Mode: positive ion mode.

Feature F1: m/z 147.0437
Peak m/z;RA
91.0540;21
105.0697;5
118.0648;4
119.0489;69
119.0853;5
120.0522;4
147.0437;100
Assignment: The ion is C9H7O2+. (p = 1.00). Elutes at 233 s.
Peaks:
  m/z 147.0437 precursor
  m/z 119.0489 C8H7O+ loss of CO
  m/z 91.0540 C7H7+ loss of C2O2

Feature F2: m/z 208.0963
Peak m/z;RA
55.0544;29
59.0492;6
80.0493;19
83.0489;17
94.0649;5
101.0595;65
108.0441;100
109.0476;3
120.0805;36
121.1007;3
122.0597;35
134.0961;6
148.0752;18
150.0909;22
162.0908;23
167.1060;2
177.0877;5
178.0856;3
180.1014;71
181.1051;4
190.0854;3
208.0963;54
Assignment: The ion is C11H14NO3+. (p = 0.99). Elutes at 234 s.
Ranked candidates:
  5-[2-formyl-5-(hydroxymethyl)pyrrol-1-yl]pentanoic acid, O=Cc1ccc(CO)n1CCCCC(=O)O as [M+H-H2O]+ (in silico) (0.06)
  CC(C)C1C(=O)OCc2ccc(C=O)n21 as [M+H]+ (0.06)
  CC(CC(=O)O)Cn1c(C=O)ccc1CO as [M+H-H2O]+ (in silico) (0.03)
  other (0.85)
Peaks:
  m/z 208.0963 precursor
  m/z 180.1014 C10H14NO2+ loss of CO
  m/z 162.0908 C10H12NO+ loss of CH2O2
  m/z 150.0909 C9H12NO+ loss of C2H2O2
  m/z 148.0752 C9H10NO+ loss of C2H4O2
  m/z 134.0961 C9H12N+ loss of C2H2O3
  m/z 122.0597 C7H8NO+ loss of C4H6O2
  m/z 120.0805 C8H10N+ loss of C3H4O3
  m/z 108.0441 C6H6NO+
  m/z 101.0595 C5H9O2+
  m/z 94.0649 C6H8N+
  m/z 83.0489 C5H7O+
  m/z 80.0493 C5H6N+
  m/z 59.0492 C3H7O+
  m/z 55.0544 C4H7+

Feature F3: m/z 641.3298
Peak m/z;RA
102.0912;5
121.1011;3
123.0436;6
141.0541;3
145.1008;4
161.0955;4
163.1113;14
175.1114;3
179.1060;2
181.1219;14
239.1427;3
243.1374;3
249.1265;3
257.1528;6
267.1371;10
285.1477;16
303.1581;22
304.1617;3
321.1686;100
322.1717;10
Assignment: The ion is C36H49O10+. (p = 0.93). Elutes at 232 s.
Peaks:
  m/z 321.1686 C18H25O5+
  m/z 303.1581 C18H23O4+
  m/z 285.1477 C18H21O3+
  m/z 267.1371 C18H19O2+
  m/z 257.1528 C17H21O2+
  m/z 181.1219 C11H17O2+
  m/z 163.1113 C11H15O+
  m/z 123.0436 C7H7O2+

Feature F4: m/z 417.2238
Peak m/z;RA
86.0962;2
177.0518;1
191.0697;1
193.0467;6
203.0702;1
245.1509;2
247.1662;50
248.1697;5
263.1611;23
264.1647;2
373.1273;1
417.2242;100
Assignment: C22H34NaO6+; most likely C22H34O6 as [M+Na]+. No structure assigned. (p = 0.94). Elutes at 231 s.
Ranked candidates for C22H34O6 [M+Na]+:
  Guignardone W, COC1CC(O)C2=C(CC3C(C(C)=CCC(O)C(C)(C)O)CCC3(C)O2)C1=O (0.44)
  other (0.56)
Peaks:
  m/z 417.2242 precursor
  m/z 263.1611 C14H24NaO3+
  m/z 247.1662 C14H24NaO2+
  m/z 193.0467 C8H10NaO4+

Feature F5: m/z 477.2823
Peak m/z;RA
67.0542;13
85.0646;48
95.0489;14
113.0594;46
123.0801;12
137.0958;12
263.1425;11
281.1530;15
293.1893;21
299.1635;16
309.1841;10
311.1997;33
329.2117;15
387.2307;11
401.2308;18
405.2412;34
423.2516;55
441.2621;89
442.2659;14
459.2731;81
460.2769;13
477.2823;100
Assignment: The ion is C27H41O7+. (p = 0.95). Elutes at 242 s.
Peaks:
  m/z 477.2823 precursor
  m/z 459.2731 C27H39O6+ loss of H2O
  m/z 441.2621 C27H37O5+ loss of 2 H2O
  m/z 423.2516 C27H35O4+ loss of 3 H2O
  m/z 405.2412 C27H33O3+ loss of H8O4
  m/z 401.2308 C24H33O5+ loss of C3H8O2
  m/z 387.2307 C27H31O2+ loss of H10O5
  m/z 311.1997 C21H27O2+
  m/z 299.1635 C19H23O3+
  m/z 137.0958 C9H13O+
  m/z 123.0801 C8H11O+
  m/z 113.0594 C6H9O2+
  m/z 95.0489 C6H7O+
  m/z 85.0646 C5H9O+
  m/z 67.0542 C5H7+

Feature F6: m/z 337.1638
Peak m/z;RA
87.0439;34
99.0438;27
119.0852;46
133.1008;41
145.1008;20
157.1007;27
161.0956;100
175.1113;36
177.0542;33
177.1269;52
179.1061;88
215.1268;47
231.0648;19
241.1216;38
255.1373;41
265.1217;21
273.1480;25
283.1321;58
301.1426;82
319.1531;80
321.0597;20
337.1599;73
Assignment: No annotation. Elutes at 234 s.

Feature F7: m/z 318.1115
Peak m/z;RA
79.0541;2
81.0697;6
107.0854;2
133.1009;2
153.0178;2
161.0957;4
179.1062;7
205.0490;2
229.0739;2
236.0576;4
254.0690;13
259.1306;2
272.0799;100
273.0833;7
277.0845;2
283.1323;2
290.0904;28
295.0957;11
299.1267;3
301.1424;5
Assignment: Not annotated. Elutes at 237 s.

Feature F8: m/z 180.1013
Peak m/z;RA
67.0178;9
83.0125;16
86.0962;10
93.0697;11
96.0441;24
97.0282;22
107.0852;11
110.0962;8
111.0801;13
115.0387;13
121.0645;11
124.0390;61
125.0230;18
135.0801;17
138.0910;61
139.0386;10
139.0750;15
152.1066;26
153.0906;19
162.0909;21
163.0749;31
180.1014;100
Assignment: Ion formula probably C10H14NO2+. (p = 0.87). Elutes at 235 s.
Peaks:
  m/z 180.1014 precursor
  m/z 163.0749 C10H11O2+ loss of NH3
  m/z 162.0909 C10H12NO+ loss of H2O
  m/z 153.0906 C9H13O2+ loss of HCN
  m/z 152.1066 C9H14NO+ loss of CO
  m/z 139.0750 C8H11O2+ loss of C2H3N
  m/z 138.0910 C8H12NO+ loss of C2H2O
  m/z 135.0801 C9H11O+ loss of CH3NO
  m/z 124.0390 C6H6NO2+ loss of C4H8
  m/z 121.0645 C8H9O+ loss of C2H5NO
  m/z 111.0801 C7H11O+ loss of C3H3NO
  m/z 110.0962 C7H12N+ loss of C3H2O2
  m/z 107.0852 C8H11+ loss of C2H3NO2
  m/z 97.0282 C5H5O2+ loss of C5H9N
  m/z 96.0441 C5H6NO+ loss of C5H8O
  m/z 93.0697 C7H9+ loss of C3H5NO2
  m/z 83.0125 C4H3O2+ loss of C6H11N
  m/z 67.0178 C4H3O+

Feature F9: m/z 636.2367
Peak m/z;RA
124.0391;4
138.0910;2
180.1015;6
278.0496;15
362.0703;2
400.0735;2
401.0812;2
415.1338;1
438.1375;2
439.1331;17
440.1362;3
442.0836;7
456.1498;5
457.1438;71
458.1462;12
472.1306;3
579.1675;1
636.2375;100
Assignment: No confident match or formula. Elutes at 237 s.

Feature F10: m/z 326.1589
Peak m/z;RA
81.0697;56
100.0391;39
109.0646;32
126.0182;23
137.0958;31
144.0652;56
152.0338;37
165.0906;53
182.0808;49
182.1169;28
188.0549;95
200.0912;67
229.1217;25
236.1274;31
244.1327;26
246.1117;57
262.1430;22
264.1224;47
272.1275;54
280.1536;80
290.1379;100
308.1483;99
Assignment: C16H24NO6+; most likely C16H23NO6 as [M+H]+. No structure assigned. (p = 0.98). Elutes at 234 s.
Peaks:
  m/z 308.1483 C16H22NO5+ loss of H2O
  m/z 290.1379 C16H20NO4+ loss of 2 H2O
  m/z 280.1536 C15H22NO4+ loss of CH2O2
  m/z 272.1275 C16H18NO3+ loss of 3 H2O
  m/z 264.1224 C14H18NO4+ loss of C2H6O2
  m/z 262.1430 C15H20NO3+ loss of CH2O2 + H2O
  m/z 246.1117 C14H16NO3+ loss of C2H8O3
  m/z 244.1327 C15H18NO2+ loss of CH6O4
  m/z 236.1274 C13H18NO3+ loss of C3H6O3
  m/z 229.1217 C15H17O2+ loss of CH7NO4
  m/z 200.0912 C9H14NO4+
  m/z 188.0549 C7H10NO5+
  m/z 182.1169 C10H16NO2+
  m/z 182.0808 C9H12NO3+
  m/z 165.0906 C10H13O2+
  m/z 152.0338 C7H6NO3+
  m/z 144.0652 C6H10NO3+
  m/z 137.0958 C9H13O+
  m/z 126.0182 C5H4NO3+
  m/z 109.0646 C7H9O+
  m/z 100.0391 C4H6NO2+
  m/z 81.0697 C6H9+

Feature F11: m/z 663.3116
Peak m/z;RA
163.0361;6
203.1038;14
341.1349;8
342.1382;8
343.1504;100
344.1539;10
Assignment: The ion is C36H48NaO10+. (p = 0.92). Elutes at 232 s.
Peaks:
  m/z 343.1504 C18H24NaO5+
  m/z 341.1349 C18H22NaO5+
  m/z 203.1038 C11H16NaO2+
  m/z 163.0361 C7H8NaO3+

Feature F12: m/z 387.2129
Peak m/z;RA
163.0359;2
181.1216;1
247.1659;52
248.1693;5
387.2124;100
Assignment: C21H32NaO5+; most likely C21H32O5 as [M+Na]+. No structure assigned. (p = 0.98). Elutes at 232 s.
Ranked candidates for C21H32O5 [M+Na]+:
  Talarolutin B, CC1CC(=O)C2=C(O1)OC1(C)CCC3C(C)(C)C(O)CC(O)C3(C)C1C2 (0.22)
  Tricycloalternarene 6a, CC(CCC(O)C(C)(C)O)C1=CCC2(C)OC3=C(CC12)C(=O)CCC3O (0.11)
  Tricycloalternarene E, CC(CO)CCCC(C)C1=CCC2(C)OC3=C(CC12O)C(=O)C(O)CC3 (0.11)
  Tricycloalternarene 6b, CC(CCC(O)C(C)(C)O)C1=CCC2(C)OC3=C(CC12)C(=O)C(O)CC3 (0.08)
  other (0.48)
Peaks:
  m/z 387.2124 precursor
  m/z 247.1659 C14H24NaO2+

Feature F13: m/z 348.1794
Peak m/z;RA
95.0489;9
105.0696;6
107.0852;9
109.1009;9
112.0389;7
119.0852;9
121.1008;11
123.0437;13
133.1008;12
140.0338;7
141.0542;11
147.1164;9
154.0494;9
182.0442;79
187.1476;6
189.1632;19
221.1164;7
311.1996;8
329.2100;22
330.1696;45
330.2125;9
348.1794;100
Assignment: C19H26NO5+; most likely C19H25NO5 as [M+H]+. No structure assigned. (p = 0.95). Elutes at 232 s.
Peaks:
  m/z 348.1794 precursor
  m/z 330.1696 C19H24NO4+ loss of H2O
  m/z 221.1164 C13H17O3+
  m/z 189.1632 C14H21+
  m/z 187.1476 C14H19+
  m/z 182.0442 C8H8NO4+
  m/z 154.0494 C7H8NO3+
  m/z 147.1164 C11H15+
  m/z 141.0542 C7H9O3+
  m/z 140.0338 C6H6NO3+
  m/z 133.1008 C10H13+
  m/z 123.0437 C7H7O2+
  m/z 121.1008 C9H13+
  m/z 119.0852 C9H11+
  m/z 112.0389 C5H6NO2+
  m/z 109.1009 C8H13+
  m/z 107.0852 C8H11+
  m/z 105.0696 C8H9+
  m/z 95.0489 C6H7O+

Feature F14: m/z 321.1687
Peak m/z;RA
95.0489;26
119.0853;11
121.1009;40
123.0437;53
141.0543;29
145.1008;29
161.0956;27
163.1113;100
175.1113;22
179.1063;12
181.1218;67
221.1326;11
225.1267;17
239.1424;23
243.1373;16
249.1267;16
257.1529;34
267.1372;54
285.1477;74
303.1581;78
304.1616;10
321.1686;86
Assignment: The ion is C18H25O5+. (p = 1.00). Elutes at 231 s.
Peaks:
  m/z 321.1686 precursor
  m/z 303.1581 C18H23O4+ loss of H2O
  m/z 285.1477 C18H21O3+ loss of 2 H2O
  m/z 267.1372 C18H19O2+ loss of 3 H2O
  m/z 257.1529 C17H21O2+ loss of CH2O2 + H2O
  m/z 249.1267 C18H17O+ loss of H8O4
  m/z 243.1373 C16H19O2+ loss of C2H6O3
  m/z 239.1424 C17H19O+ loss of CH6O4
  m/z 225.1267 C16H17O+ loss of C2H8O4
  m/z 221.1326 C17H17+
  m/z 181.1218 C11H17O2+
  m/z 179.1063 C11H15O2+
  m/z 175.1113 C12H15O+
  m/z 163.1113 C11H15O+
  m/z 161.0956 C11H13O+
  m/z 145.1008 C11H13+
  m/z 141.0543 C7H9O3+
  m/z 123.0437 C7H7O2+
  m/z 121.1009 C9H13+
  m/z 119.0853 C9H11+
  m/z 95.0489 C6H7O+

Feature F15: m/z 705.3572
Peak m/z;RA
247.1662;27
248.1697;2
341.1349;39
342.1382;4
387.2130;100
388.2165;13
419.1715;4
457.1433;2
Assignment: Unassigned. Elutes at 235 s.

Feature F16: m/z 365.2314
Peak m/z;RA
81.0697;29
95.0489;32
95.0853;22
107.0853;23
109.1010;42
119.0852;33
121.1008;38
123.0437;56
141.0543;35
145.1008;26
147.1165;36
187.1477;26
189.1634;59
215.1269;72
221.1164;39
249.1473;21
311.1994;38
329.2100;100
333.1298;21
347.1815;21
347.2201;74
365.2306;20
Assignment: The ion is C21H33O5+. (p = 1.00). Elutes at 240 s.
Peaks:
  m/z 365.2306 precursor
  m/z 347.2201 C21H31O4+ loss of H2O
  m/z 329.2100 C21H29O3+ loss of 2 H2O
  m/z 311.1994 C21H27O2+ loss of 3 H2O
  m/z 249.1473 C15H21O3+
  m/z 221.1164 C13H17O3+
  m/z 215.1269 C11H19O4+
  m/z 189.1634 C14H21+
  m/z 187.1477 C14H19+
  m/z 147.1165 C11H15+
  m/z 145.1008 C11H13+
  m/z 141.0543 C7H9O3+
  m/z 123.0437 C7H7O2+
  m/z 121.1008 C9H13+
  m/z 119.0852 C9H11+
  m/z 109.1010 C8H13+
  m/z 107.0853 C8H11+
  m/z 95.0853 C7H11+
  m/z 95.0489 C6H7O+
  m/z 81.0697 C6H9+

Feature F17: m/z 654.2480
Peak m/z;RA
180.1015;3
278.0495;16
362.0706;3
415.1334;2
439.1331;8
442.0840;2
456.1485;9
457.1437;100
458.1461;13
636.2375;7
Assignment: C28H35F3N7O8+ fits the precursor and fragments; [M+H]+ of C28H34F3N7O8. Structure not assigned. Elutes at 236 s.
Peaks:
  m/z 636.2375 C28H33F3N7O7+ loss of H2O

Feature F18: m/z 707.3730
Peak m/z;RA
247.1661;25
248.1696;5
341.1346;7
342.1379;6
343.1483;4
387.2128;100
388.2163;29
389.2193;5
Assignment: No annotation. Elutes at 233 s.

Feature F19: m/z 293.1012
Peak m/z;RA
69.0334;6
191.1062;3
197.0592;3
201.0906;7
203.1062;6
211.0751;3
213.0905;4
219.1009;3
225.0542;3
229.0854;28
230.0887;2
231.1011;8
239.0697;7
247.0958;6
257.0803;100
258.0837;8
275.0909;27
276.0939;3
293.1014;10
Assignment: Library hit: Altenuene; C15H16O6; [M+H]+; O(C)c1cc(O)c2c(c1)C1=CC(O)C(O)CC1(C)OC2=O. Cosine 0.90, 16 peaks. Elutes at 240 s.
Peaks:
  m/z 293.1014 precursor
  m/z 275.0909 C15H15O5+ loss of H2O
  m/z 257.0803 C15H13O4+ loss of 2 H2O
  m/z 247.0958 C14H15O4+ loss of CH2O2
  m/z 239.0697 C15H11O3+ loss of 3 H2O
  m/z 231.1011 C14H15O3+ loss of CH2O3
  m/z 229.0854 C14H13O3+ loss of CH2O2 + H2O
  m/z 225.0542 C14H9O3+ loss of CH8O3
  m/z 219.1009 C13H15O3+ loss of C2H2O3
  m/z 213.0905 C14H13O2+ loss of CH4O4
  m/z 211.0751 C14H11O2+ loss of CH6O4
  m/z 203.1062 C13H15O2+ loss of C2H2O4
  m/z 201.0906 C13H13O2+ loss of C2H4O4
  m/z 197.0592 C13H9O2+ loss of C2H8O4
  m/z 191.1062 C12H15O2+

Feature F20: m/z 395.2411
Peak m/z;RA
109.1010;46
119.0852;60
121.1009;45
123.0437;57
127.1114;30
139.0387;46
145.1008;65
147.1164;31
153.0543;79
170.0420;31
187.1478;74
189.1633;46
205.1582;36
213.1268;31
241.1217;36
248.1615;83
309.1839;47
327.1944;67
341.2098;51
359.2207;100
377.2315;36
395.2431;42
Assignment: The ion is C22H35O6+. Likely class: Prenol lipids. (p = 0.99). Elutes at 231 s.
Peaks:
  m/z 395.2431 precursor
  m/z 377.2315 C22H33O5+ loss of H2O
  m/z 359.2207 C22H31O4+ loss of 2 H2O
  m/z 341.2098 C22H29O3+ loss of 3 H2O
  m/z 327.1944 C21H27O3+ loss of CH8O3
  m/z 309.1839 C21H25O2+ loss of CH10O4
  m/z 213.1268 C15H17O+
  m/z 205.1582 C14H21O+
  m/z 189.1633 C14H21+
  m/z 187.1478 C14H19+
  m/z 153.0543 C8H9O3+
  m/z 147.1164 C11H15+
  m/z 145.1008 C11H13+
  m/z 139.0387 C7H7O3+
  m/z 127.1114 C8H15O+
  m/z 123.0437 C7H7O2+
  m/z 121.1009 C9H13+
  m/z 119.0852 C9H11+
  m/z 109.1010 C8H13+

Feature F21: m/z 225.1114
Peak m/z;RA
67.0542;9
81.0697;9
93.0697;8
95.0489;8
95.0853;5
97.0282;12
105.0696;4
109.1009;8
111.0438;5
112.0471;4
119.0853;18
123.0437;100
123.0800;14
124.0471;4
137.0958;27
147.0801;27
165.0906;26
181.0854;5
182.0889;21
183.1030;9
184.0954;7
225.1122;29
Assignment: C12H17O4+; most likely C12H16O4 as [M+H]+. No structure assigned. (p = 0.97). Elutes at 242 s.
Peaks:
  m/z 225.1122 precursor
  m/z 181.0854 C10H13O3+ loss of C2H4O
  m/z 165.0906 C10H13O2+ loss of C2H4O2
  m/z 147.0801 C10H11O+ loss of C2H6O3
  m/z 137.0958 C9H13O+ loss of C3H4O3
  m/z 123.0800 C8H11O+
  m/z 123.0437 C7H7O2+
  m/z 119.0853 C9H11+
  m/z 111.0438 C6H7O2+
  m/z 109.1009 C8H13+
  m/z 97.0282 C5H5O2+
  m/z 95.0853 C7H11+
  m/z 95.0489 C6H7O+
  m/z 93.0697 C7H9+
  m/z 81.0697 C6H9+
  m/z 67.0542 C5H7+

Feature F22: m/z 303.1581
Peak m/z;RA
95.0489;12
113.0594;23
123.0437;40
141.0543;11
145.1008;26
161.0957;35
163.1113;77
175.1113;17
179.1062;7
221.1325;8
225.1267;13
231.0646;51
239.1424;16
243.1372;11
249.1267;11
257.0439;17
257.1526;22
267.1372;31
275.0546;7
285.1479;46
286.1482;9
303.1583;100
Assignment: The ion is C18H23O4+. (p = 1.00). Elutes at 231 s.
Peaks:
  m/z 303.1583 precursor
  m/z 285.1479 C18H21O3+ loss of H2O
  m/z 267.1372 C18H19O2+ loss of 2 H2O
  m/z 257.1526 C17H21O2+ loss of CH2O2
  m/z 249.1267 C18H17O+ loss of 3 H2O
  m/z 243.1372 C16H19O2+ loss of C2H4O2
  m/z 239.1424 C17H19O+ loss of CH2O2 + H2O
  m/z 231.0646 C13H11O4+ loss of C5H12
  m/z 225.1267 C16H17O+ loss of C2H6O3
  m/z 221.1325 C17H17+ loss of CH6O4
  m/z 179.1062 C11H15O2+
  m/z 175.1113 C12H15O+
  m/z 163.1113 C11H15O+
  m/z 161.0957 C11H13O+
  m/z 145.1008 C11H13+
  m/z 141.0543 C7H9O3+
  m/z 123.0437 C7H7O2+
  m/z 113.0594 C6H9O2+
  m/z 95.0489 C6H7O+

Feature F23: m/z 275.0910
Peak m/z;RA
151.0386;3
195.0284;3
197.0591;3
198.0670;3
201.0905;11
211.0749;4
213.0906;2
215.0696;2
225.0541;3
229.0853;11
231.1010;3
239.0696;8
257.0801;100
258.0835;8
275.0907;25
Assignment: The ion is C15H15O5+. Likely class: Benzopyrans. (p = 1.00). Elutes at 231 s.
Peaks:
  m/z 275.0907 precursor
  m/z 257.0801 C15H13O4+ loss of H2O
  m/z 239.0696 C15H11O3+ loss of 2 H2O
  m/z 229.0853 C14H13O3+ loss of CH2O2
  m/z 201.0905 C13H13O2+ loss of C2H2O3

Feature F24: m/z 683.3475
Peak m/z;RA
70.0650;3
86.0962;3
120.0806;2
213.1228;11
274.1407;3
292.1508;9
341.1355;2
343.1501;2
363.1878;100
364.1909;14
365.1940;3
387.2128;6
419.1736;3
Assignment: Unassigned. Elutes at 233 s.

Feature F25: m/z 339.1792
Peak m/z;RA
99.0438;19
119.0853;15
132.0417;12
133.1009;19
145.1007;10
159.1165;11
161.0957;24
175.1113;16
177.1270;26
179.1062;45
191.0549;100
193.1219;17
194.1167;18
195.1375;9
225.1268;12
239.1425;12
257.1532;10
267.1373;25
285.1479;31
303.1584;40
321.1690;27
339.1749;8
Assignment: The ion is C18H27O6+. (p = 0.98). Elutes at 231 s.
Peaks:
  m/z 321.1690 C18H25O5+ loss of H2O
  m/z 303.1584 C18H23O4+ loss of 2 H2O
  m/z 285.1479 C18H21O3+ loss of 3 H2O
  m/z 267.1373 C18H19O2+ loss of H8O4
  m/z 257.1532 C17H21O2+ loss of CH6O4
  m/z 239.1425 C17H19O+
  m/z 225.1268 C16H17O+
  m/z 195.1375 C12H19O2+
  m/z 193.1219 C12H17O2+
  m/z 191.0549 C7H11O6+
  m/z 179.1062 C11H15O2+
  m/z 177.1270 C12H17O+
  m/z 175.1113 C12H15O+
  m/z 161.0957 C11H13O+
  m/z 159.1165 C12H15+
  m/z 145.1007 C11H13+
  m/z 133.1009 C10H13+
  m/z 119.0853 C9H11+
  m/z 99.0438 C5H7O2+

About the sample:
Acquired on: Q Exactive
Run type: pooled QC
Method: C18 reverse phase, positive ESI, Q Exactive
Study: Chemical and Genetic Fungal Diversity
MassIVE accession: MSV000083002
